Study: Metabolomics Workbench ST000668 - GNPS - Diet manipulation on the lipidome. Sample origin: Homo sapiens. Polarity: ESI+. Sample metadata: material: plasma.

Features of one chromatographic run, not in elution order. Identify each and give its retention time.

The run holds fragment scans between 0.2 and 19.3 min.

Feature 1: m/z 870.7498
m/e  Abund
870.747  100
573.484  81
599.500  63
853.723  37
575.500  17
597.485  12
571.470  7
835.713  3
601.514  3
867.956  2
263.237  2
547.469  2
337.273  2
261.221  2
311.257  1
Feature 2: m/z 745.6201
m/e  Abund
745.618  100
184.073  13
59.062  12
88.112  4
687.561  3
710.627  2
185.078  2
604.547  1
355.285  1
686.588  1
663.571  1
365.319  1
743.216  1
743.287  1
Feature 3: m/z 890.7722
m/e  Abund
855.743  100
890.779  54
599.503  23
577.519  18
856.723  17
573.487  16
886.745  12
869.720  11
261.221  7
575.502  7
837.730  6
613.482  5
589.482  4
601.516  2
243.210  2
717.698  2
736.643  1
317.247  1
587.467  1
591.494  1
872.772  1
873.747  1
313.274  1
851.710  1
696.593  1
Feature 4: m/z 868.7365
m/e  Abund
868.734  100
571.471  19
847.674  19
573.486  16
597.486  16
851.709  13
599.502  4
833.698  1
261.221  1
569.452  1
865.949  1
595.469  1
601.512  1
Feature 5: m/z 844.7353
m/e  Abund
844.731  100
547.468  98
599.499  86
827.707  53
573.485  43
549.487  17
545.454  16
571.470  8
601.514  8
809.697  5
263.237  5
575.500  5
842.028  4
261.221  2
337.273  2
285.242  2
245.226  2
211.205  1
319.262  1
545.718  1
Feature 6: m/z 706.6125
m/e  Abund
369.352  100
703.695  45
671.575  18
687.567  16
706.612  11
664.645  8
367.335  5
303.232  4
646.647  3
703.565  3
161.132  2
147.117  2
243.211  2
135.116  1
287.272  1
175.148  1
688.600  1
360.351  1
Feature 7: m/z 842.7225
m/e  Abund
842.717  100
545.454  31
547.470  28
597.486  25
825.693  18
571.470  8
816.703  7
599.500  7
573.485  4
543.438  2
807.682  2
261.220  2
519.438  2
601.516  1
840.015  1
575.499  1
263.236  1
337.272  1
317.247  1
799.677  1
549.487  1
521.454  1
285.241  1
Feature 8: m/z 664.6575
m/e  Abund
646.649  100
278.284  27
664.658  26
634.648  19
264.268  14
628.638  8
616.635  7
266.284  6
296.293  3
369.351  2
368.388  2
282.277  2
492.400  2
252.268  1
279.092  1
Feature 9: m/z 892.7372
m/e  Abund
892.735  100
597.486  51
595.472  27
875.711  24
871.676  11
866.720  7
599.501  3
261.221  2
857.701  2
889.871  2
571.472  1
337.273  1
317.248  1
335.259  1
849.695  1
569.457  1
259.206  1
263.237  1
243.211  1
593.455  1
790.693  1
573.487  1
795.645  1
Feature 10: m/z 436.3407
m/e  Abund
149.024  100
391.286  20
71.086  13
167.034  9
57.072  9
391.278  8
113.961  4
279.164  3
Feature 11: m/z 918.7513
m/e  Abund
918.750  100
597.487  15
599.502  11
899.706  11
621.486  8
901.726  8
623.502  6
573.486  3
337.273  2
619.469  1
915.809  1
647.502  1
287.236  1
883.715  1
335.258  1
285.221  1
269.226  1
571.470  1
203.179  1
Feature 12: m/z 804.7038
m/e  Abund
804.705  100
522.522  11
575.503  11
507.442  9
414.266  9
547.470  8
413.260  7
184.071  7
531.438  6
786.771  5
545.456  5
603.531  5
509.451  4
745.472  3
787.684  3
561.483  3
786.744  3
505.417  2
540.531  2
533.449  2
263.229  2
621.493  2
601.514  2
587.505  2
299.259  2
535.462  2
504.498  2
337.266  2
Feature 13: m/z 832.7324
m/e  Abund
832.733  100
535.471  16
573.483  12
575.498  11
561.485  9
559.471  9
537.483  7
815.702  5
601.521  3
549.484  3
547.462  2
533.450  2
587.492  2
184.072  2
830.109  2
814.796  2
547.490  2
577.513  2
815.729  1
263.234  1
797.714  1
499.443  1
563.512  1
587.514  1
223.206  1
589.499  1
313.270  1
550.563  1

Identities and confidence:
1 (870.7498): triacylglycerol; TG 52:5; C55H96O6; [M+NH4]+. Sum composition; the individual chains are not resolved. RT 599 s.
Assigned peaks: 870.747 C55H100NO6+ precursor; 853.723 C55H97O6+ loss of NH3; 835.713 C55H95O5+ loss of H2O + NH3; 599.500 C39H67O4+; 597.485 C39H65O4+; 575.500 C37H67O4+; 573.484 C37H65O4+; 571.470 C37H63O4+
2 (745.6201): sphingomyelin; SM 37:1;O2; C42H85N2O6P; [M+H]+. Sum composition; the individual chains are not resolved. RT 568 s.
Assigned peaks: 745.618 C42H86N2O6P+ precursor; 687.561 C40H80O6P+ loss of C2H6N2; 686.588 C40H81NO5P+ loss of C2H5NO; 184.073 C5H15NO4P+; 88.112 C5H14N+
3 (890.7722): Likely formula C55H100O7 ([M+NH4]+, ion C55H104NO7+). Class: Glycerolipids. RT 559 s.
Assigned peaks: 890.779 C55H104NO7+ precursor; 855.743 C55H99O6+ loss of H2O + NH3; 837.730 C55H97O5+ loss of 2 H2O + NH3; 577.519 C37H69O4+; 575.502 C37H67O4+; 573.487 C37H65O4+; 261.221 C18H29O+
4 (868.7365): Lipid: TG 52:6 (C55H94O6, [M+NH4]+). RT 587 s.
Assigned peaks: 868.734 C55H98NO6+ precursor; 851.709 C55H95O6+ loss of NH3; 833.698 C55H93O5+ loss of H2O + NH3; 599.502 C39H67O4+; 597.486 C39H65O4+; 573.486 C37H65O4+; 571.471 C37H63O4+; 569.452 C37H61O4+; 261.221 C18H29O+
5 (844.7353): Lipid: TG 50:4 (C53H94O6, [M+NH4]+). RT 599 s.
Assigned peaks: 844.731 C53H98NO6+ precursor; 827.707 C53H95O6+ loss of NH3; 809.697 C53H93O5+ loss of H2O + NH3; 601.514 C39H69O4+; 599.499 C39H67O4+; 575.500 C37H67O4+; 573.485 C37H65O4+; 571.470 C37H63O4+; 549.487 C35H65O4+; 547.468 C35H63O4+; 545.454 C35H61O4+; 263.237 C18H31O+
6 (706.6125): [M+NH4]+ of CE 20:4;O, C47H76O3. RT 555 s.
Assigned peaks: 706.612 C47H80NO3+ precursor; 671.575 C47H75O2+ loss of H2O + NH3; 369.352 C27H45+; 367.335 C27H43+; 303.232 C20H31O2+
7 (842.7225): Composition C53H96NO6+; not identified further. Class: Glycerolipids. RT 586 s.
Assigned peaks: 842.717 C53H96NO6+ precursor; 825.693 C53H93O6+ loss of NH3; 816.703 C51H94NO6+ loss of C2H2; 807.682 C53H91O5+ loss of H2O + NH3; 601.516 C39H69O4+; 599.500 C39H67O4+; 597.486 C39H65O4+; 573.485 C37H65O4+; 571.470 C37H63O4+; 547.470 C35H63O4+; 545.454 C35H61O4+; 543.438 C35H59O4+; 519.438 C33H59O4+; 261.220 C18H29O+
8 (664.6575): Composition C43H86NO3+; not identified further. Class: Sphingolipids. RT 545 s.
Assigned peaks: 664.658 C43H86NO3+ precursor; 646.649 C43H84NO2+ loss of H2O; 634.648 C42H84NO2+ loss of CH2O; 628.638 C43H82NO+ loss of 2 H2O; 616.635 C42H82NO+ loss of CH4O2; 278.284 C19H36N+; 266.284 C18H36N+; 264.268 C18H34N+
9 (892.7372): Lipid: TG 54:8 (C57H94O6, [M+NH4]+). Only the total of carbons and double bonds is known. RT 582 s.
Assigned peaks: 892.735 C57H98NO6+ precursor; 875.711 C57H95O6+ loss of NH3; 866.720 C55H96NO6+ loss of C2H2; 857.701 C57H93O5+ loss of H2O + NH3; 599.501 C39H67O4+; 597.486 C39H65O4+; 595.472 C39H63O4+; 261.221 C18H29O+
10 (436.3407): Likely formula C26H42O4 ([M+NH4]+, ion C26H46NO4+). Class: Benzene and substituted derivatives. RT 570 s.
Possible structures for C26H42O4 [M+NH4]+ (probability): Dinonyl phthalate, CCCCCCCCCOC(=O)c1ccccc1C(=O)OCCCCCCCCC 0.11; Octyl decyl phthalate, CCCCCCCCCCOC(=O)c1ccccc1C(=O)OCCCCCCCC 0.05; 1-O-heptyl 2-O-undecyl benzene-1,2-dicarboxylate, CCCCCCCCCCCOC(=O)c1ccccc1C(=O)OCCCCCCC 0.04; bis(2-ethylheptyl) benzene-1,2-dicarboxylate, CCCCCC(CC)COC(=O)c1ccccc1C(=O)OCC(CC)CCCCC 0.03; none of these 0.77
Assigned peaks: 391.286 C24H39O4+ loss of C2H7N; 167.034 C8H7O4+; 149.024 C8H5O3+; 71.086 C5H11+
11 (918.7513): Level 3: TG 56:9 | C59H96O6 | [M+NH4]+. Only the total of carbons and double bonds is known. RT 592 s.
Assigned peaks: 918.750 C59H100NO6+ precursor; 901.726 C59H97O6+ loss of NH3; 883.715 C59H95O5+ loss of H2O + NH3; 647.502 C43H67O4+; 623.502 C41H67O4+; 621.486 C41H65O4+; 619.469 C41H63O4+; 599.502 C39H67O4+; 597.487 C39H65O4+; 573.486 C37H65O4+; 337.273 C21H37O3+; 335.258 C21H35O3+; 287.236 C20H31O+; 285.221 C20H29O+; 269.226 C20H29+
12 (804.7038): Formula only (level 4): ion C50H94NO6+; adduct uncertain. RT 591 s.
Assigned peaks: 804.705 C50H94NO6+ precursor; 787.684 C50H91O6+ loss of NH3; 603.531 C39H71O4+; 601.514 C39H69O4+; 587.505 C38H67O4+; 575.503 C37H67O4+; 561.483 C36H65O4+; 547.470 C35H63O4+; 545.456 C35H61O4+; 540.531 C34H70NO3+; 531.438 C34H59O4+; 522.522 C34H68NO2+; 509.451 C32H61O4+; 507.442 C32H59O4+; 299.259 C18H35O3+
13 (832.7324): Composition C52H98NO6+; not identified further. Class: Glycerolipids. RT 606 s.
Assigned peaks: 832.733 C52H98NO6+ precursor; 601.521 C39H69O4+; 577.513 C37H69O4+; 575.498 C37H67O4+; 573.483 C37H65O4+; 561.485 C36H65O4+; 559.471 C36H63O4+; 549.484 C35H65O4+; 547.490 C32H67O6+; 537.483 C34H65O4+; 535.471 C34H63O4+; 263.234 C18H31O+; 223.206 C15H27O+
